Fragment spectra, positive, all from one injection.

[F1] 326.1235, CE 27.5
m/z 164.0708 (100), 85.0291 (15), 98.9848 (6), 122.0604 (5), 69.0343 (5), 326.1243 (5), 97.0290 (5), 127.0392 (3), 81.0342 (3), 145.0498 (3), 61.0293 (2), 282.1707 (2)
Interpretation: C15H20NO7+; most likely C15H19NO7 as [M+H]+. No structure assigned.
Fragment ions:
  326.1243 = precursor
  164.0708 = C9H10NO2+
  122.0604 = C7H8NO+
  97.0290 = C5H5O2+
  85.0291 = C4H5O2+
  69.0343 = C4H5O+

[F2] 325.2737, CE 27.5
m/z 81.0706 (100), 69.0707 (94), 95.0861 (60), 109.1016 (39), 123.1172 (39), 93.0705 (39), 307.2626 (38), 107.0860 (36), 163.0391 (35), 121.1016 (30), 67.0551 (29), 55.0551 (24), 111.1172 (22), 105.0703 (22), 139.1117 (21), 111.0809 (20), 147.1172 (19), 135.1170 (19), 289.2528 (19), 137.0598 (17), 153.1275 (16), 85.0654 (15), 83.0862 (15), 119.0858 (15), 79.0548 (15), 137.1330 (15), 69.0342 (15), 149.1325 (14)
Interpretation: Ion formula C20H37O3+; adduct and structure open.
Fragment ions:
  307.2626 = C20H35O2+
  289.2528 = C20H33O+
  153.1275 = C10H17O+
  149.1325 = C11H17+
  147.1172 = C11H15+
  139.1117 = C9H15O+
  137.1330 = C10H17+
  137.0598 = C8H9O2+
  135.1170 = C10H15+
  123.1172 = C9H15+
  121.1016 = C9H13+
  119.0858 = C9H11+
  111.1172 = C8H15+
  111.0809 = C7H11O+
  109.1016 = C8H13+
  107.0860 = C8H11+
  105.0703 = C8H9+
  95.0861 = C7H11+
  93.0705 = C7H9+
  85.0654 = C5H9O+
  83.0862 = C6H11+
  81.0706 = C6H9+
  79.0548 = C6H7+
  69.0707 = C5H9+
  69.0342 = C4H5O+
  67.0551 = C5H7+
  55.0551 = C4H7+

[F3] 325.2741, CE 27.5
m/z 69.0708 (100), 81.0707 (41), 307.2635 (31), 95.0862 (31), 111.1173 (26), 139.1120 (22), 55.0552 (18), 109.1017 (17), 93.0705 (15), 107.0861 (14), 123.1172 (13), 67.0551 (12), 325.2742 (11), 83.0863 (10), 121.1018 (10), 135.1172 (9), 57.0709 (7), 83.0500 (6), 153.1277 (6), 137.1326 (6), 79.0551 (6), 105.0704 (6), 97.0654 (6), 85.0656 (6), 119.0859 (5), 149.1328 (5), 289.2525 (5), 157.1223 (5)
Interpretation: Ion formula C20H37O3+; adduct and structure open.
Fragment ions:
  325.2742 = precursor
  307.2635 = C20H35O2+
  289.2525 = C20H33O+
  157.1223 = C9H17O2+
  153.1277 = C10H17O+
  149.1328 = C11H17+
  139.1120 = C9H15O+
  137.1326 = C10H17+
  135.1172 = C10H15+
  123.1172 = C9H15+
  121.1018 = C9H13+
  119.0859 = C9H11+
  111.1173 = C8H15+
  109.1017 = C8H13+
  107.0861 = C8H11+
  105.0704 = C8H9+
  97.0654 = C6H9O+
  95.0862 = C7H11+
  93.0705 = C7H9+
  85.0656 = C5H9O+
  83.0863 = C6H11+
  83.0500 = C5H7O+
  81.0707 = C6H9+
  79.0551 = C6H7+
  69.0708 = C5H9+
  67.0551 = C5H7+
  57.0709 = C4H9+
  55.0552 = C4H7+

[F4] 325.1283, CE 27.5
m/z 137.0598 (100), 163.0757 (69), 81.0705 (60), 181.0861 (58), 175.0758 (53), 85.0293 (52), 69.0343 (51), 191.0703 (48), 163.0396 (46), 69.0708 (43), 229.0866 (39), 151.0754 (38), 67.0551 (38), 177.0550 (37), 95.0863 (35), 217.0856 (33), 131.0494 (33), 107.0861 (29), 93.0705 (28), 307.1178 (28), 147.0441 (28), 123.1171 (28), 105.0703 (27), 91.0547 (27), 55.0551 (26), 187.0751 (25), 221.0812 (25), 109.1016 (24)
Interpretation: Ion formula C16H21O7+; adduct and structure open.
Fragment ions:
  307.1178 = C16H19O6+
  229.0866 = C14H13O3+
  221.0812 = C12H13O4+
  217.0856 = C13H13O3+
  191.0703 = C11H11O3+
  187.0751 = C12H11O2+
  181.0861 = C10H13O3+
  177.0550 = C10H9O3+
  175.0758 = C11H11O2+
  163.0757 = C10H11O2+
  163.0396 = C9H7O3+
  151.0754 = C9H11O2+
  147.0441 = C9H7O2+
  137.0598 = C8H9O2+
  131.0494 = C9H7O+
  123.1171 = C9H15+
  109.1016 = C8H13+
  107.0861 = C8H11+
  105.0703 = C8H9+
  95.0863 = C7H11+
  93.0705 = C7H9+
  91.0547 = C7H7+
  85.0293 = C4H5O2+
  81.0705 = C6H9+
  69.0708 = C5H9+
  69.0343 = C4H5O+
  67.0551 = C5H7+
  55.0551 = C4H7+

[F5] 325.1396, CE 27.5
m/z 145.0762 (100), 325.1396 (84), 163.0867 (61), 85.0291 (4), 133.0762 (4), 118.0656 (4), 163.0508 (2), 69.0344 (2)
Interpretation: C15H21N2O6+; most likely C15H20N2O6 as [M+H]+. No structure assigned.
Candidates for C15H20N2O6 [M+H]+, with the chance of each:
  Cc1ccc2nc(COC3OC(CO)C(O)C(O)C3O)[nH]c2c1 (in silico), p=0.14
  other, p=0.86
Fragment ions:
  325.1396 = precursor
  163.0867 = C9H11N2O+
  145.0762 = C9H9N2+
  85.0291 = C4H5O2+

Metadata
Organism listed for the study: Camellia sinensis
Acquired on: Q Exactive
Project: Reference metabolome of Camellia sinensis, several tissues, redundant spectra removed
